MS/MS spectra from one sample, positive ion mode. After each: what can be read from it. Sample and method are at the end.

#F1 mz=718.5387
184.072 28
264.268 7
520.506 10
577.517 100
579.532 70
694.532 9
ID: Ion formula C39H77NO8P+; adduct and structure open. Likely class: Glycerophospholipids. Estimated probability 0.98. It comes off at 6.9 min.
Peak formulas, by exact mass: 184.072 C5H15NO4P+; 264.268 C18H34N+; 520.506 C34H66NO2+ loss of C5H11O6P; 577.517 C37H69O4+ loss of C2H8NO4P; 579.532 C37H71O4+ loss of C2H6NO4P

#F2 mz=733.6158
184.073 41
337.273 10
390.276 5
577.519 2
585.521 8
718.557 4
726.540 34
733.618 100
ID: Fragments are those of a sphingomyelin. Mass fits SM 36:0;O2, C41H85N2O6P, as [M+H]+. Only the total of carbons and double bonds is known. It comes off at 6.9 min.
Peak formulas, by exact mass: 184.073 C5H15NO4P+; 733.618 C41H86N2O6P+ precursor

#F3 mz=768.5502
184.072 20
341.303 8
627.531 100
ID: Ion formula C43H79NO8P+; adduct and structure open. Likely class: Glycerophospholipids. Estimated probability 0.99. It comes off at 7.1 min.
Peak formulas, by exact mass: 184.072 C5H15NO4P+; 341.303 C21H41O3+; 627.531 C41H71O4+ loss of C2H8NO4P

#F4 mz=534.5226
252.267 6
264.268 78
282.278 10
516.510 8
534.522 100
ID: Ion formula C35H68NO2+; adduct and structure open. Likely class: Sphingolipids. Estimated probability 1.00. It comes off at 7.2 min.
Peak formulas, by exact mass: 252.267 C17H34N+; 264.268 C18H34N+; 282.278 C18H36NO+; 516.510 C35H66NO+ loss of H2O; 534.522 C35H68NO2+ precursor

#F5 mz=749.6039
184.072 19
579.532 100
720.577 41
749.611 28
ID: No confident match or formula. It comes off at 7.3 min.

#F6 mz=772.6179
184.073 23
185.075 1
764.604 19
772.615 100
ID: Lipid PC O-36:2 (C44H86NO7P, [M+H]+); chains and positions are not fixed. Estimated probability 0.96. It comes off at 7.5 min.
Peak formulas, by exact mass: 184.073 C5H15NO4P+; 772.615 C44H87NO7P+ precursor

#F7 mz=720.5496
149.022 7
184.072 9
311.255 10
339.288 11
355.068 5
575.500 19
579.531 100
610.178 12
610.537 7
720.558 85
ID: Formula only (level 4): ion C39H79NO8P+; adduct uncertain. It comes off at 7.6 min.
Peak formulas, by exact mass: 149.022 C8H5O3+; 184.072 C5H15NO4P+; 311.255 C19H35O3+; 339.288 C21H39O3+; 575.500 C37H67O4+ loss of C2H12NO4P; 579.531 C37H71O4+ loss of C2H8NO4P; 610.537 C37H72NO5+ loss of C2H7O3P; 720.558 C39H79NO8P+ precursor

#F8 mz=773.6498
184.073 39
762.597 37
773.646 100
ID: Level 3: SM 39:1;O2 | C44H89N2O6P | [M+H]+. It comes off at 7.7 min.
Peak formulas, by exact mass: 184.073 C5H15NO4P+; 773.646 C44H90N2O6P+ precursor

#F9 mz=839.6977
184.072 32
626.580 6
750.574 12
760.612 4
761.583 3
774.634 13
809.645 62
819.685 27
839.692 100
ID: sphingomyelin; SM 44:3;O2; C49H95N2O6P; [M+H]+. It comes off at 8.1 min.
Peak formulas, by exact mass: 184.072 C5H15NO4P+; 774.634 C47H87N2O4P+•; 809.645 C47H90N2O6P+ loss of C2H6; 839.692 C49H96N2O6P+ precursor

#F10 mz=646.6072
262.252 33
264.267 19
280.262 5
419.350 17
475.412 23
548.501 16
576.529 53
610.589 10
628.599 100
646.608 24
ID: C42H80NO3+; most likely C42H79NO3 as [M+H]+. No structure assigned. Likely class: Sphingolipids. Estimated probability 0.94. It comes off at 8.2 min.
Peak formulas, by exact mass: 262.252 C18H32N+; 264.267 C18H34N+; 280.262 C18H34NO+; 419.350 C27H47O3+; 475.412 C31H55O3+ loss of C11H25N; 548.501 C35H66NO3+ loss of C7H14; 576.529 C37H70NO3+ loss of C5H10; 610.589 C42H76NO+ loss of 2 H2O; 628.599 C42H78NO2+ loss of H2O; 646.608 C42H80NO3+ precursor

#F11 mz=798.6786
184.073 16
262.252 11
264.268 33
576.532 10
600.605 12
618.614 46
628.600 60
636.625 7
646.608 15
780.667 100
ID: Fragments are those of a hexosylceramide. Mass fits HexCer 41:1;O2, C47H91NO8, as [M+H]+. It comes off at 8.2 min.
Peak formulas, by exact mass: 262.252 C18H32N+; 264.268 C18H34N+; 576.532 C37H70NO3+; 600.605 C41H78NO+ loss of C6H14O7; 618.614 C41H80NO2+ loss of C6H12O6; 636.625 C41H82NO3+ loss of C6H10O5; 646.608 C42H80NO3+ loss of C5H12O5; 780.667 C47H90NO7+ loss of H2O

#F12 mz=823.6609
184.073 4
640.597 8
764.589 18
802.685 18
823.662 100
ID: C46H93N2NaO6P+; most likely C46H93N2O6P as [M+Na]+. No structure assigned. Estimated probability 0.94. It comes off at 8.3 min.
Peak formulas, by exact mass: 764.589 C43H84NNaO6P+ loss of C3H9N; 823.662 C46H93N2NaO6P+ precursor

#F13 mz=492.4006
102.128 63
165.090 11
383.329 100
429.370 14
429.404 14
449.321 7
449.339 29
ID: Ion formula C30H54NO4+; adduct and structure open. Estimated probability 0.96. It comes off at 8.4 min.
Peak formulas, by exact mass: 165.090 C10H13O2+; 383.329 C27H43O+ loss of C3H11NO3; 429.370 C29H49O2+ loss of CH5NO2

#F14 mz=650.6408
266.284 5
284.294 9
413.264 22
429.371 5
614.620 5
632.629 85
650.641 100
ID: Ion formula C42H84NO3+; adduct and structure open. Likely class: Sphingolipids. Estimated probability 1.00. It comes off at 8.7 min.
Peak formulas, by exact mass: 266.284 C18H36N+; 284.294 C18H38NO+; 614.620 C42H80NO+ loss of 2 H2O; 632.629 C42H82NO2+ loss of H2O; 650.641 C42H84NO3+ precursor

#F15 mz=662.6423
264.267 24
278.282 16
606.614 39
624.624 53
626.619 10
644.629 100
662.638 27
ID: C43H84NO3+; most likely C43H83NO3 as [M+H]+. No structure assigned. Likely class: Sphingolipids. Estimated probability 0.92. It comes off at 8.7 min.
Peak formulas, by exact mass: 264.267 C18H34N+; 278.282 C19H36N+; 606.614 C40H80NO2+ loss of C3H4O; 624.624 C40H82NO3+ loss of C3H2; 626.619 C43H80NO+ loss of 2 H2O; 644.629 C43H82NO2+ loss of H2O; 662.638 C43H84NO3+ precursor

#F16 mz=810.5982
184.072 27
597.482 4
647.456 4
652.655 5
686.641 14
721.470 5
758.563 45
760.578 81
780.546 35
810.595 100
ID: C46H85NO8P+; most likely C46H84NO8P as [M+H]+. No structure assigned. Likely class: Glycerophospholipids. Estimated probability 0.91. It comes off at 9.1 min.
Peak formulas, by exact mass: 184.072 C5H15NO4P+; 686.641 C45H84NO3+ loss of CHO5P; 758.563 C42H81NO8P+ loss of C4H4; 760.578 C42H83NO8P+ loss of C4H2; 780.546 C44H79NO8P+ loss of C2H6; 810.595 C46H85NO8P+ precursor

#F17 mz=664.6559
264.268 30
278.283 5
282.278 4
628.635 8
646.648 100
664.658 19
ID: C43H86NO3+; most likely C43H85NO3 as [M+H]+. No structure assigned. Estimated probability 0.98. It comes off at 9.1 min.
Peak formulas, by exact mass: 264.268 C18H34N+; 278.283 C19H36N+; 282.278 C18H36NO+; 628.635 C43H82NO+ loss of 2 H2O; 646.648 C43H84NO2+ loss of H2O; 664.658 C43H86NO3+ precursor

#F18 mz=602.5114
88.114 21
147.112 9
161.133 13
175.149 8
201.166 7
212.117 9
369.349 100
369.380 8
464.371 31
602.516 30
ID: Ion formula C38H68NO4+; adduct and structure open. Estimated probability 0.93. It comes off at 9.2 min.
Peak formulas, by exact mass: 161.133 C12H17+; 369.349 C27H45+; 464.371 C28H50NO4+ loss of C10H18; 602.516 C38H68NO4+ precursor

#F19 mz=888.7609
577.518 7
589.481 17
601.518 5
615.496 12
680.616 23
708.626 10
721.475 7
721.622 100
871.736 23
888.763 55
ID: Ion formula C55H102NO7+; adduct and structure open. Likely class: Glycerolipids. Estimated probability 0.96. It comes off at 9.5 min.
Peak formulas, by exact mass: 577.518 C37H69O4+; 589.481 C37H65O5+; 601.518 C39H69O4+; 615.496 C39H67O5+; 680.616 C42H82NO5+; 721.622 C44H83NO6+•; 871.736 C55H99O7+ loss of NH3; 888.763 C55H102NO7+ precursor

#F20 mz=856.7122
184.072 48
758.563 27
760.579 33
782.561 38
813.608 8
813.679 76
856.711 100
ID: Level 3: PC O-42:2 | C50H98NO7P | [M+H]+. It comes off at 9.6 min.
Peak formulas, by exact mass: 184.072 C5H15NO4P+; 856.711 C50H99NO7P+ precursor

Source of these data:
Sample origin: Homo sapiens
Material: plasma
Title: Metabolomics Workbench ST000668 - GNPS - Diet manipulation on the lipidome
